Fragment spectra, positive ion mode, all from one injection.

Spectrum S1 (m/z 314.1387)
95.086[106] C7H11+; 114.092[98] C6H12NO+; 119.086[120] C9H11+; 121.065[648] C8H9O+; 127.866[105]; 138.843[94]; 152.107[270] C9H14NO+; 163.039[999] C9H7O3+; 169.065[179] C12H9O+; 177.055[119] C10H9O3+; 210.020[107]; 215.071[252] C13H11O3+ (loss of C5H9NO); 271.124[527]; 314.139[779] C18H20NO4+ precursor.
Result: Ion C18H20NO4+, likely [M+H]+ of C18H19NO4; structure open. (p = 0.98). RT = 3.2 min.
Ranked candidates for C18H19NO4 [M+H]+: 0.15 O=C(C=Cc1ccc(O)c(O)c1)NCCCc1ccc(O)cc1 (in silico); 0.08 N-Caffeoyl O-methyltyramine, COc1ccc(CCNC(=O)C=Cc2ccc(O)c(O)c2)cc1; 0.77 something else

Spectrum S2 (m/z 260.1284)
72.081[125] C4H10N+; 90.977[101]; 98.060[96] C5H8NO+; 123.044[193] C7H7O2+; 138.092[96] C8H12NO+; 147.044[71] C9H7O2+; 149.023[40] C8H5O3+; 159.092[78]; 161.060[88] C10H9O2+ (loss of C5H9NO); 189.055[849] C11H9O3+ (loss of C4H9N); 190.058[116]; 201.103[77]; 237.092[33]; 260.128[999] C15H18NO3+ precursor.
Result: Ion C15H18NO3+, likely [M+H]+ of C15H17NO3; structure open. (p = 0.94). RT = 3.3 min.
Ranked candidates for C15H17NO3 [M+H]+: 0.17 O=C(C=CC=Cc1ccc(O)c(O)c1)N1CCCC1 (in silico); 0.83 something else

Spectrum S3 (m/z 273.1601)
84.081[783] C5H10N+; 90.977[398]; 91.889[118]; 123.081[90] C8H11O+; 130.087[219] C6H12NO2+; 144.081[379] C10H10N+; 184.112[91] C13H14N+ (loss of C3H7NO2); 210.128[983] C15H16N+ (loss of CH5NO2); 211.132[242]; 212.144[75] C15H18N+ (loss of CH3NO2); 228.139[146] C15H18NO+ (loss of CH3NO); 238.054[294]; 240.052[71]; 273.160[999] C16H21N2O2+ precursor.
Result: Ion C16H21N2O2+, likely [M+H]+ of C16H20N2O2; structure open. Likely class: Carboxylic acids and derivatives. (p = 0.90). RT = 3.3 min

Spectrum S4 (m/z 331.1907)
93.070[39] C7H9+; 105.070[32] C8H9+; 137.060[79] C8H9O2+; 147.044[315] C9H7O2+; 158.976[63]; 161.060[73] C10H9O2+; 185.097[28] C13H13O+; 213.091[42] C14H13O2+; 251.144[40] C18H19O+ (loss of C2H8O3); 269.153[34] C18H21O2+ (loss of C2H6O2); 277.159[40] C20H21O+ (loss of 3 H2O); 295.169[35] C20H23O2+ (loss of 2 H2O); 313.179[40]; 331.191[999] C20H27O4+ precursor.
Result: Composition C20H27O4+; not identified further. (p = 0.99). RT = 3.5 min

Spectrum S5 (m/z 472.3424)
107.086[108] C8H11+; 121.102[112] C9H13+; 123.081[276] C8H11O+; 135.081[795] C9H11O+; 147.081[422] C10H11O+; 147.118[108] C11H15+; 149.096[330] C10H13O+; 161.133[319] C12H17+; 255.211[347] C19H27+; 273.221[999] C19H29O+; 412.321[394] C27H42NO2+ (loss of C2H4O2); 413.325[116]; 443.316[229] C28H43O4+ (loss of CH3N); 472.341[113] C29H46NO4+ precursor.
Result: Composition C29H46NO4+; not identified further. (p = 0.95). RT = 3.6 min

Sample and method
Source: Homo sapiens
Instrument: Q Exactive
Preparation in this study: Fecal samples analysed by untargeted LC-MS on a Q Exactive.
Material: feces
Clinical group: inflammatory bowel disease
Study: IBD Stool Samples Metabolomics
Repository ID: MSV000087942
